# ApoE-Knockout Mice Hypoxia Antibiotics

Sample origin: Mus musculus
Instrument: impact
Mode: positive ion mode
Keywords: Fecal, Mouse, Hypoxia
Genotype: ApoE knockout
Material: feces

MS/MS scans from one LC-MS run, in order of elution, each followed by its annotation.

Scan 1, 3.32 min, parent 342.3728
faint (<15%): m/z 137.0622, 184.2065 [C12H26N+], 185.2117, 187.2252, 200.2009 [C12H26NO+], 202.2170 [C12H28NO+], 203.2215, 204.2260, 277.1820, 326.3438 [C21H44NO+ loss of CH4]
moderate (15-50%): m/z 186.2227 [C12H28N+]
intense (>50%): m/z 342.3729 [C22H48NO+ precursor]
Annotation?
Ion C22H48NO+, likely [M]+ of C22H48NO; structure open. Confidence 0.91.
Candidates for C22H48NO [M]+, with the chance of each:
CCCCCCCCCC[N+](C)(C)CCCCCCCCCCO (in silico), p=0.21
not listed, p=0.79

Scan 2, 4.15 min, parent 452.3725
faint (<15%): m/z 80.0595, 106.0665, 120.9956, 133.1007 [C10H13+], 145.1007 [C11H13+], 149.1333 [C11H17+], 187.1451, 202.1453 [C10H20NO3+], 216.1863 [C16H24+•], 280.3050, 289.2166, 318.2493
moderate (15-50%): m/z 91.0548 [C7H7+], 95.0892, 107.0859 [C8H11+], 109.1005 [C8H13+], 119.0876, 121.1015 [C9H13+], 123.1170 [C9H15+], 135.1145, 161.1345, 162.1361, 163.1494 [C12H19+], 175.1480 [C13H19+], 189.1655 [C14H21+], 201.1654 [C15H21+], 203.1785 [C15H23+], 215.1789 [C16H23+], 217.1943 [C16H25+], 219.1753 [C15H23O+], 229.1959 [C17H25+], 237.1858 [C15H25O2+], 243.2115 [C18H27+], 257.2271, 400.3232 [C26H42NO2+ loss of CH8O2]
intense (>50%): m/z 399.3254 [C27H43O2+ loss of 2 H2O + NH3]
What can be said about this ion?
Composition C27H50NO4+; not identified further. Class: Steroids and steroid derivatives. Confidence 0.97.

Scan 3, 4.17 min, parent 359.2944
faint (<15%): m/z 137.0951, 149.0965 [C10H13O+], 164.1534, 177.1662, 201.1684, 203.1805 [C15H23+]
moderate (15-50%): m/z 91.0561, 93.0707, 95.0855 [C7H11+], 105.0700 [C8H9+], 107.0863 [C8H11+], 119.0846 [C9H11+], 133.1005 [C10H13+], 145.1009 [C11H13+], 147.1177 [C11H15+], 150.1364, 151.1131 [C10H15O+], 157.1051, 159.1193, 161.1317 [C12H17+], 163.1123 [C11H15O+], 173.1318 [C13H17+], 175.1493 [C13H19+], 177.1285 [C12H17O+], 181.1231 [C11H17O2+], 189.1643 [C14H21+], 191.1434 [C13H19O+], 195.1366, 249.1898, 263.2010 [C17H27O2+ loss of C7H12], 359.2894
intense (>50%): m/z 109.1014 [C8H13+], 121.1015 [C9H13+], 135.1176 [C10H15+], 149.1328 [C11H17+], 163.1500
Annotation?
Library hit: Lithocholic acid; C24H40O3; [M+H-H2O]+; CC(CCC(=O)O)C1CCC2C3CCC4CC(O)CCC4(C)C3CCC12C. No standard was run, so an isomer is possible. Class: Lipids and lipid-like molecules > Steroids and steroid derivatives.

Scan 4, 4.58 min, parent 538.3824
faint (<15%): m/z 86.0953, 124.9984, 184.0265, 185.0793, 214.0048, 258.1089 [C8H21NO6P+], 264.2698, 362.3149, 394.3839, 520.3741 [C27H55NO6P+ loss of H2O], 538.3796
moderate (15-50%): m/z 104.1063 [C5H14NO+], 355.3209 [C22H43O3+]
intense (>50%): m/z 184.0738 [C5H15NO4P+]
Which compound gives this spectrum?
Level 3: C27H56NO7P | [M+H]+ | LPC 19:0 or isomer. Class: lysophosphatidylcholine.

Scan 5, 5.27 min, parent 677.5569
faint (<15%): m/z 86.0955 [C5H12N+], 124.9985 [C4HN2O3+], 126.0041, 184.0293, 185.0770, 186.0784, 199.0908, 211.1449
intense (>50%): m/z 184.0745 [C5H15NO4P+]
Annotation?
[M+H]+ of SM 32:0;O2, C37H77N2O6P (rule-based lipid annotation).

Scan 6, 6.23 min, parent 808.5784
faint (<15%): m/z 185.0769, 603.5355, 625.5151, 626.5175, 749.5092 [C41H75NaO8P+ loss of C3H9N], 806.5679, 808.5786 [C44H84NNaO8P+ precursor]
moderate (15-50%): m/z 146.9821 [C2H5NaO4P+]
intense (>50%): m/z 184.0742
Which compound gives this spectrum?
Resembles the [M+Na]+ spectrum of PC 36:1 (m/z 810.5983); the precursor differs by -H2. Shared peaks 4, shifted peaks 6. Likely C44H84NO8P, observed as [M+Na]+. Treat the relationship as a lead only.

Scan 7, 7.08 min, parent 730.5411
faint (<15%): m/z 125.0003 [C2H6O4P+], 146.9824, 185.0788, 523.4663, 545.4443, 546.4623 [C31H65NO4P+], 554.5256, 670.4543, 728.5174
intense (>50%): m/z 184.0747
Which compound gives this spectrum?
Ion C40H77NO8P+, likely [M+H]+ of C40H76NO8P; structure open. Confidence 0.94.
